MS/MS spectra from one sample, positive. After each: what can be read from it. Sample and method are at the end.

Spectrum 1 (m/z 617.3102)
{"mzs": [107.0488, 107.0848, 123.0788, 149.0964, 159.0786, 161.0945, 171.1145, 189.0879, 195.1145, 199.1081, 203.1087, 207.0984, 207.1155, 227.1034, 233.1357, 237.1609, 247.1465, 251.1364, 265.1556, 266.1604, 267.1324, 275.1417, 276.1466, 283.1670, 293.1533, 294.1531, 311.1623, 312.1626, 329.1699, 351.1609, 423.2187, 433.1916, 517.2579, 518.2597, 615.3312, 617.3048], "intensities": [0.20, 0.08, 0.08, 0.09, 0.06, 0.10, 0.07, 0.08, 0.11, 0.08, 0.07, 0.07, 0.06, 0.08, 0.06, 0.07, 0.23, 0.07, 0.32, 0.06, 0.08, 0.23, 0.08, 0.21, 0.56, 0.17, 1.00, 0.23, 0.12, 0.13, 0.08, 0.15, 0.48, 0.17, 0.13, 0.41], "label": ["C7H7O+", "C8H11+", "", "C10H13O+", "", "", "", "C10H14NaO2+", "", "C12H16NaO+", "", "C10H16NaO3+", "", "C13H16NaO2+", "C11H21O5+", "", "", "", "", "", "C16H20NaO2+", "", "", "", "", "", "", "", "C18H26NaO4+", "C22H23O4+", "C26H31O5+", "", "", "", "", "precursor"]}
Identity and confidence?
C35H46NaO8+; most likely C35H46O8 as [M+Na]+. No structure assigned. Class: Prenol lipids. Another ion of the same compound would help confirm this. Observed at 602 s.

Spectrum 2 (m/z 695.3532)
{"mzs": [83.0524, 99.0902, 104.8748, 105.0337, 133.0992, 149.0990, 161.1001, 171.1139, 214.0915, 229.1146, 229.1510, 249.1615, 267.1728, 268.1725, 274.1399, 277.1525, 285.1902, 286.1894, 295.1714, 296.1729, 313.1798, 314.1776, 331.1856, 355.1891, 373.1985, 395.1671, 415.2092, 477.2352, 537.2510, 538.2636, 559.2678, 577.2792, 578.2805, 578.3214, 633.3337, 639.1954], "intensities": [0.19, 0.05, 0.05, 0.63, 0.05, 0.07, 0.19, 0.08, 0.06, 0.08, 0.08, 0.10, 0.18, 0.09, 0.06, 0.06, 0.22, 0.08, 0.50, 0.07, 0.37, 0.06, 0.07, 0.19, 0.06, 0.06, 0.06, 0.06, 1.00, 0.12, 0.06, 0.96, 0.07, 0.15, 0.08, 0.06], "label": ["", "C5H11N2+", "", "C7H5O+", "C10H13+", "", "", "C8H15N2O2+", "C6H16NO7+", "", "", "", "", "C11H26NO6+", "", "C15H21N2O3+", "", "", "", "", "C20H25O3+", "", "C15H27N2O6+", "", "", "", "", "C28H33N2O5+", "C31H37O8+", "C27H40NO10+", "", "", "", "", "", ""]}
Best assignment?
Ion formula C38H51N2O10+; adduct and structure open. Another ion of the same compound would help confirm this. Observed at 585 s.

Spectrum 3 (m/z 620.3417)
{"mzs": [83.0503, 135.0773, 145.1006, 149.0950, 161.0949, 173.0939, 175.1096, 187.1091, 201.1272, 207.1092, 211.1123, 225.1227, 225.1611, 235.1456, 243.1364, 253.1577, 257.1537, 267.1716, 268.1793, 277.1559, 285.1833, 295.1680, 296.1707, 311.1631, 313.1750, 314.1856, 337.1777, 355.1858, 393.1681, 415.2127, 453.1823, 454.1888, 515.2623, 516.2722, 543.2977, 544.2952], "intensities": [0.86, 0.16, 0.14, 0.13, 0.28, 0.16, 0.13, 0.21, 0.14, 0.11, 0.16, 0.20, 0.15, 0.12, 0.17, 0.19, 0.18, 0.74, 0.12, 0.43, 0.40, 0.63, 0.36, 0.13, 0.63, 0.21, 0.26, 0.25, 0.29, 0.15, 0.27, 0.14, 1.00, 0.24, 0.66, 0.13], "label": ["C5H7O+", "", "C11H13+", "C10H13O+", "C11H13O+", "C12H13O+", "C12H15O+", "C13H15O+", "C14H17O+", "", "C15H15O+", "", "C17H21+", "C18H19+", "C16H19O2+", "C18H21O+", "C17H21O2+", "C19H23O+", "", "C20H21O+", "C19H25O2+", "C20H23O2+", "C12H26NO7+", "C20H23O3+", "", "", "C22H25O3+", "C22H27O4+", "", "C24H31O6+", "", "", "C29H39O8+", "C32H38NO5+", "C31H43O8+ loss of C2H7NO2", "C30H42NO8+ loss of C3H8O2"]}
What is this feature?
Ion formula C33H50NO10+; adduct and structure open. Observed at 561 s.

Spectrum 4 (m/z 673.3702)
{"mzs": [83.0505, 105.0342, 135.0647, 135.0808, 161.0955, 171.1208, 189.0938, 201.1293, 207.1075, 209.1179, 209.1283, 213.1261, 225.1227, 229.1186, 239.1407, 239.1842, 249.1603, 257.1502, 267.1731, 275.1352, 293.1497, 294.1585, 295.1676, 311.1604, 313.1779, 353.1694, 355.1898, 359.1827, 415.2041, 416.2011, 455.2347, 515.2626, 516.2708, 555.2962, 555.3557, 556.2905], "intensities": [0.61, 0.06, 0.05, 0.06, 0.12, 0.05, 0.05, 0.12, 0.06, 0.05, 0.09, 0.10, 0.09, 0.06, 0.14, 0.08, 0.07, 0.07, 0.39, 0.08, 0.19, 0.05, 0.52, 0.09, 0.29, 0.07, 0.08, 0.05, 0.15, 0.06, 0.07, 0.88, 0.15, 1.00, 0.07, 0.14], "label": ["C5H7O+", "C7H5O+", "C5H11O4+", "C9H11O+", "C11H13O+", "", "", "C14H17O+", "", "C12H17O3+", "C11H17N2O2+", "C15H17O+", "C11H17N2O3+", "C10H17N2O4+", "", "", "", "", "C19H23O+", "", "", "", "", "", "", "C17H25N2O6+", "", "", "C19H31N2O8+", "", "C22H35N2O8+", "", "", "", "", "C31H42NO8+"]}
Annotation?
Ion formula C36H53N2O10+; adduct and structure open. Another ion of the same compound would help confirm this. Observed at 578 s.

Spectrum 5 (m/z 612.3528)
{"mzs": [81.0710, 83.0493, 107.0500, 123.0832, 143.0835, 149.0611, 149.0970, 161.0965, 171.0821, 173.0953, 175.0768, 195.1170, 201.0915, 207.0983, 213.1230, 223.1102, 227.1056, 237.1629, 247.1447, 251.1009, 251.1447, 263.1428, 265.1576, 269.1513, 275.1388, 283.1688, 293.1520, 294.1569, 311.1625, 312.1646, 329.1744, 330.1762, 411.2127, 477.2649, 577.3140, 578.3177], "intensities": [0.07, 0.07, 0.33, 0.06, 0.06, 0.07, 0.34, 0.25, 0.06, 0.06, 0.07, 0.06, 0.06, 0.13, 0.05, 0.08, 0.09, 0.06, 0.10, 0.06, 0.08, 0.05, 0.24, 0.05, 0.15, 0.20, 0.61, 0.11, 1.00, 0.22, 0.23, 0.06, 0.05, 0.16, 0.17, 0.07], "label": ["C6H9+", "C5H7O+", "C7H7O+", "", "C11H11+", "C9H9O2+", "C10H13O+", "C11H13O+", "C12H11O+", "C12H13O+", "C11H11O2+", "C15H15+", "C13H13O2+", "", "", "C16H15O+", "C15H15O2+", "C18H21+", "C19H19+", "", "C18H19O+", "C19H19O+", "C19H21O+", "C18H21O2+", "", "C19H23O2+", "C20H21O2+", "", "C20H23O3+", "", "C20H25O4+", "", "C25H31O5+", "C30H37O5+", "C35H45O7+ loss of H2O + NH3", ""]}
Identity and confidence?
C35H50NO8+; most likely C35H46O8 as [M+NH4]+. No structure assigned. Observed at 601 s.

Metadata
Instrument: Maxis II q-TOF
Preparation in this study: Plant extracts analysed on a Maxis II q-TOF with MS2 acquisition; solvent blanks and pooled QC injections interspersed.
This injection: run type: pooled QC
Data set: Various plant parts
Tags: Euphorbia, LC-MS
Accession: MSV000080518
